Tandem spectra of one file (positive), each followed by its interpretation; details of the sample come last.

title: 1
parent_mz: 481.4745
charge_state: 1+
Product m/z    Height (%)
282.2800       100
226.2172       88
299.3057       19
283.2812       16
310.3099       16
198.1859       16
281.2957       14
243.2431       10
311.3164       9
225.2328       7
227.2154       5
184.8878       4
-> Ion C30H61N2O2+, likely [M+H]+ of C30H60N2O2; structure open. Confidence 0.97. Retention time: 10.1 min.
Assigned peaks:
- 198.1859 C12H24NO+
- 225.2328 C14H29N2+
- 226.2172 C14H28NO+
- 243.2431 C14H31N2O+
- 281.2957 C18H37N2+
- 282.2800 C18H36NO+
- 299.3057 C18H39N2O+
- 310.3099 C20H40NO+
Possible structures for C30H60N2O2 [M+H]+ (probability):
- CCCCCCCCCCCCCCCC(=O)NCCNC(=O)CCCCCCCCCCC (in silico) 0.18
- not listed 0.82

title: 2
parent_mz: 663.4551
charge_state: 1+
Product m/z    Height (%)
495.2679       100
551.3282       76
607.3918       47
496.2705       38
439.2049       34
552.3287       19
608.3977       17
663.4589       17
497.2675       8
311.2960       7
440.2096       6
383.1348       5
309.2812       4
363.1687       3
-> [M+H]+ of Tris(2,4-di-tert-butylphenyl)phosphate (C42H63O4P); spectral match. CC(C)(C)c1ccc(OP(=O)(Oc2ccc(C(C)(C)C)cc2C(C)(C)C)Oc2ccc(C(C)(C)C)cc2C(C)(C)C)c(C(C)(C)C)c1. Retention time: 11.3 min.
Assigned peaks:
- 439.2049 C26H32O4P+
- 495.2679 C30H40O4P+
- 551.3282 C34H48O4P+
- 607.3918 C38H56O4P+ loss of C4H8
- 663.4589 C42H64O4P+ (precursor)

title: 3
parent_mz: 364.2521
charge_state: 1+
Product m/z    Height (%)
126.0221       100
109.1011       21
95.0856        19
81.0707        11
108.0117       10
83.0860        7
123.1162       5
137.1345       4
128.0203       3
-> C18H37NO4S, seen as [M+H]+. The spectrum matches Tau-C16:0, CCCCCCCCCCCCCCCC(=O)NCCS(=O)(=O)O (MSI level 2). Chain isomers are possible. Retention time: 6.7 min.
Assigned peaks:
- 81.0707 C6H9+
- 83.0860 C6H11+
- 95.0856 C7H11+
- 108.0117 C2H6NO2S+
- 109.1011 C8H13+
- 123.1162 C9H15+
- 126.0221 C2H8NO3S+

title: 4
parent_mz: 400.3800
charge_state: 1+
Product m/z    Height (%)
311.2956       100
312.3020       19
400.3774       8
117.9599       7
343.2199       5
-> Composition C24H50NO3+; not identified further. Confidence 0.99. Retention time: 7.7 min.
Assigned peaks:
- 311.2956 C20H39O2+ loss of C4H11NO
- 400.3774 C24H50NO3+ (precursor)
Possible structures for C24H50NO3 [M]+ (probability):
- 2-hydroxyethyl-dimethyl-(2-octadecanoyloxyethyl)azanium, CCCCCCCCCCCCCCCCCC(=O)OCC[N+](C)(C)CCO 0.40
- not listed 0.60

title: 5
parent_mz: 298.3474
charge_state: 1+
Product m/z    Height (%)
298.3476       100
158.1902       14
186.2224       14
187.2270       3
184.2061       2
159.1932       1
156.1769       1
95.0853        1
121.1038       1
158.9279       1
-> Composition C20H44N+; not identified further. Confidence 1.00. Retention time: 6.8 min.
Assigned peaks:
- 158.1902 C10H24N+
- 184.2061 C12H26N+
- 186.2224 C12H28N+
- 298.3476 C20H44N+ (precursor)

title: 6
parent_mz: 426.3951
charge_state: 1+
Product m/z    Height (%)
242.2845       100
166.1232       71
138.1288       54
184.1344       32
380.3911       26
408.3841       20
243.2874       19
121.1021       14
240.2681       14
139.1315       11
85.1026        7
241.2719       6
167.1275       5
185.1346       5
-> Ion C26H52NO3+, likely [M+H]+ of C26H51NO3; structure open. Confidence 0.99. Retention time: 8.7 min.
Assigned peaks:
- 121.1021 C9H13+
- 138.1288 C9H16N+
- 166.1232 C10H16NO+
- 184.1344 C10H18NO2+
- 240.2681 C16H34N+
- 242.2845 C16H36N+
- 380.3911 C25H50NO+ loss of CH2O2
- 408.3841 C26H50NO2+ loss of H2O
Possible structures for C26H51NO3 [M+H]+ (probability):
- CCCCCCCCCCCCCCCCNC(=O)CCCCCCCCC(=O)O (in silico) 0.18
- not listed 0.82

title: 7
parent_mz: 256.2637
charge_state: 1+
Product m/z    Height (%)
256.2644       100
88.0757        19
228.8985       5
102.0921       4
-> Ion C16H34NO+, likely [M+H]+ of C16H33NO; structure open. Confidence 0.94. Retention time: 7.9 min.
Assigned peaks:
- 88.0757 C4H10NO+
- 102.0921 C5H12NO+
- 256.2644 C16H34NO+ (precursor)
Possible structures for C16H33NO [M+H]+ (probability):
- Palmitamide, CCCCCCCCCCCCCCCC(N)=O 0.25
- 4-Dodecylmorpholine, CCCCCCCCCCCCN1CCOCC1 0.09
- not listed 0.66

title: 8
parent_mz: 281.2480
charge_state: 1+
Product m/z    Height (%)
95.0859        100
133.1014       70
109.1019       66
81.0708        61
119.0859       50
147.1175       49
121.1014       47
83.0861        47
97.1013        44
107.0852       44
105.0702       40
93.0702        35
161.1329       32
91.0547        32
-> Composition C18H33O2+; not identified further. Confidence 1.00. Retention time: 6.8 min.
Assigned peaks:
- 81.0708 C6H9+
- 83.0861 C6H11+
- 91.0547 C7H7+
- 93.0702 C7H9+
- 95.0859 C7H11+
- 97.1013 C7H13+
- 105.0702 C8H9+
- 107.0852 C8H11+
- 109.1019 C8H13+
- 119.0859 C9H11+
- 121.1014 C9H13+
- 133.1014 C10H13+
- 147.1175 C11H15+

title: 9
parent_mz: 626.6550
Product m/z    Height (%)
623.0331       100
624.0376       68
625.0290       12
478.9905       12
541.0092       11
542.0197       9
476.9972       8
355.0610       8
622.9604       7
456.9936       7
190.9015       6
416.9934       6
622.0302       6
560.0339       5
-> No annotation. Retention time: 10.5 min.

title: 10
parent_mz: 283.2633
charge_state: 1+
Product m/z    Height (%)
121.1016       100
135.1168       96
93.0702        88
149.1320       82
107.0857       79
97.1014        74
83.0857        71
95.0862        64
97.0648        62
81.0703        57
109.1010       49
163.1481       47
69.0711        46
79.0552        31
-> Composition C18H35O2+; not identified further. Likely class: Fatty Acyls. Confidence 1.00. Retention time: 7.2 min.
Assigned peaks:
- 79.0552 C6H7+
- 81.0703 C6H9+
- 83.0857 C6H11+
- 93.0702 C7H9+
- 95.0862 C7H11+
- 97.0648 C6H9O+
- 97.1014 C7H13+
- 107.0857 C8H11+
- 109.1010 C8H13+
- 121.1016 C9H13+
- 135.1168 C10H15+
- 149.1320 C11H17+

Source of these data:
Species: Acinonyx jubatus
Instrument: maXis
Study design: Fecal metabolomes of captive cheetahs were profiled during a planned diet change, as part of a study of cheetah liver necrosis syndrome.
Treatment: beef-only diet
Extract: 50% methanol
Method: C18 UHPLC, maXis Q-TOF, positive mode
Material: feces
Title: SEED - Cheetah diet / livers necrosis study - Ion Identity Networking
